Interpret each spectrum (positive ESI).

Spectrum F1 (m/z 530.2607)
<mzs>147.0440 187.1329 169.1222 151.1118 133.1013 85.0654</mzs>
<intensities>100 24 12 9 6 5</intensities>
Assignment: Likely formula C25H36O11 ([M+NH4]+, ion C25H40NO11+). Observed at 312 s.

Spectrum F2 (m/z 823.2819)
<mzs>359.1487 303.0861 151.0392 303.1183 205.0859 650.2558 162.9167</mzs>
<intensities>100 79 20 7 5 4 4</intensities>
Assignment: Unassigned. Observed at 317 s.

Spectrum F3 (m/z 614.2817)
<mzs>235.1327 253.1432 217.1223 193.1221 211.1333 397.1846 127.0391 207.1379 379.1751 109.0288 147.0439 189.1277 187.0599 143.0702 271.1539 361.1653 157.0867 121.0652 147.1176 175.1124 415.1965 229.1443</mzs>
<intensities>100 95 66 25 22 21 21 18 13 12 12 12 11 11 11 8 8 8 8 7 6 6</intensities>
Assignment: Likely formula C29H40O13 ([M+NH4]+, ion C29H44NO13+). Observed at 318 s.

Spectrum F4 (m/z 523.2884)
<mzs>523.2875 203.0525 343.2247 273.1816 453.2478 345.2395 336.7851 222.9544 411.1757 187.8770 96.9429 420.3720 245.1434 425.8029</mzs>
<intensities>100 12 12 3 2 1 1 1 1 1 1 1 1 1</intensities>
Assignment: Likely formula C26H44O9 ([M+Na]+, ion C26H44NaO9+). Observed at 324 s.

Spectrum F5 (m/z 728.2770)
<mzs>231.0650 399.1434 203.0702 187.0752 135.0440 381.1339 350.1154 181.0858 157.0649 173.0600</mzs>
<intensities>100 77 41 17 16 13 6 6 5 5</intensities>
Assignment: Likely formula C33H42O17 ([M+NH4]+, ion C33H46NO17+). Observed at 325 s.
Ranked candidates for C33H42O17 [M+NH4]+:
- COc1cc(C2c3cc4c(cc3CC(CO)C2C(=O)OC2OC(COC3OCC(O)C(O)C3O)C(O)C(O)C2O)OCO4)cc(OC)c1OC (in silico), p=0.10
- not listed, p=0.90

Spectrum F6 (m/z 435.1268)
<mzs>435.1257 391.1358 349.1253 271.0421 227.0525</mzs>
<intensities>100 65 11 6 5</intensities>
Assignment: Likely formula C19H24O10 ([M+Na]+, ion C19H24NaO10+). Observed at 329 s.
Ranked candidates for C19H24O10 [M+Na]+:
- C=CCc1ccc(OC2OC(COC(=O)CC(=O)O)C(O)C(O)C2O)c(OC)c1, p=0.45
- not listed, p=0.55

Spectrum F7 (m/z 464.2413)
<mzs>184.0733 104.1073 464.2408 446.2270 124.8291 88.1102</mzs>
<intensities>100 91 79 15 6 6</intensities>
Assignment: Unassigned. Observed at 330 s.

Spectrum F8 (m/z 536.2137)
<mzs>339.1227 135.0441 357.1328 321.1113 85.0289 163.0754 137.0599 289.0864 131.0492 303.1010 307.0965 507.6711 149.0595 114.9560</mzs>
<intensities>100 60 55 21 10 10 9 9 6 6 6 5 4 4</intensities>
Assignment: Likely formula C26H30O11 ([M+NH4]+, ion C26H34NO11+). Likely class: Lignan glycosides. Observed at 339 s.
Ranked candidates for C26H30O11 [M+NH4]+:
- COc1cc(CC2C(=O)OCC2Cc2ccc3c(c2)OCO3)ccc1OC1OC(CO)C(O)C(O)C1O (in silico), p=0.16
- not listed, p=0.84

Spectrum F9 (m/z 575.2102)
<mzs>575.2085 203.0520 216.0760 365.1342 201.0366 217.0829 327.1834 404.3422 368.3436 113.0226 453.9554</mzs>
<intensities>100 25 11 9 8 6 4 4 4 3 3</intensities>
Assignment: Likely formula C27H36O12 ([M+Na]+, ion C27H36NaO12+). Observed at 341 s.
Ranked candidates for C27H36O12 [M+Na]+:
- C=CCc1cc(OC)c(OC(CO)C(OC2OC(CO)C(O)C(O)C2O)c2ccc(O)c(OC)c2)c(OC)c1 (in silico), p=0.13
- COCC=Cc1ccc(OC(CO)C(OC2OC(CO)C(O)C(O)C2O)c2ccc(O)c(OC)c2)c(OC)c1 (in silico), p=0.08
- not listed, p=0.79

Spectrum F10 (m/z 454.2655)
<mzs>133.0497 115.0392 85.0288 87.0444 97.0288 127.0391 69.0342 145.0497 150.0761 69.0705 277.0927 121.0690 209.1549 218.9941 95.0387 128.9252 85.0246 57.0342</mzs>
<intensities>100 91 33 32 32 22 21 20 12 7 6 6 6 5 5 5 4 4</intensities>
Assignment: Likely formula C20H36O10 ([M+NH4]+, ion C20H40NO10+). Likely class: Fatty Acyls. Observed at 342 s.

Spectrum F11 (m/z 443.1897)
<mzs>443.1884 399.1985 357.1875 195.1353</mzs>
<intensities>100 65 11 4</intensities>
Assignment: Likely formula C19H32O10 ([M+Na]+, ion C19H32NaO10+). Observed at 347 s.

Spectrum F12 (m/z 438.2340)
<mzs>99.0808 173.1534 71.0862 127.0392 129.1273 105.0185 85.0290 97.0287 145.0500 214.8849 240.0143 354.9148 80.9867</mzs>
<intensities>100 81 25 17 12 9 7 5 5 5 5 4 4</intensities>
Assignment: Likely formula C19H32O10 ([M+NH4]+, ion C19H36NO10+). Observed at 347 s.

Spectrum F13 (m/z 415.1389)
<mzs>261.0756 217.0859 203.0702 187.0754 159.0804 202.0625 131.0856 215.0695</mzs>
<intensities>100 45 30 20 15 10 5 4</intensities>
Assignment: Likely formula C22H22O8 ([M+H]+, ion C22H23O8+). Observed at 348 s.
Ranked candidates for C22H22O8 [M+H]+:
- COc1cc(C2c3cc4c(c(OC)c3CC3COC(=O)C32)OCO4)cc(OC)c1O, p=0.30
- COc1cc(C2c3c(cc4c(c3OC)OCO4)CC3COC(=O)C32)cc(OC)c1O (in silico), p=0.09
- not listed, p=0.61

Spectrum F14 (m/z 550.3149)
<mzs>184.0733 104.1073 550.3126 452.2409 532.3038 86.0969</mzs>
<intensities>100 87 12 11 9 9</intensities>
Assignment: Composition C26H49NO9P+; not identified further. Observed at 364 s.

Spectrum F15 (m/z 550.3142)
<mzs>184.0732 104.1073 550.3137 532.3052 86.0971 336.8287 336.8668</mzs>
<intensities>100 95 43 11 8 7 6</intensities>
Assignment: Composition C26H49NO9P+; not identified further. Observed at 403 s.

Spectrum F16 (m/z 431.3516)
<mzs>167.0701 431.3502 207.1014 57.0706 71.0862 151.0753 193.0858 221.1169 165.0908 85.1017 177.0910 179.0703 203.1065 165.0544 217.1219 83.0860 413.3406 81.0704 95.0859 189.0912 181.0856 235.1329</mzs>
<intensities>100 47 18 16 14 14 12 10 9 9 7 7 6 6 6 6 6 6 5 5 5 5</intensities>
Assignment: Composition C28H47O3+; not identified further. Observed at 473 s.

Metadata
Organism: Ephedra viridis
Mass spectrometer: Orbitrap Fusion
Setting: botanical garden, adult live plants
Material: leaf
Data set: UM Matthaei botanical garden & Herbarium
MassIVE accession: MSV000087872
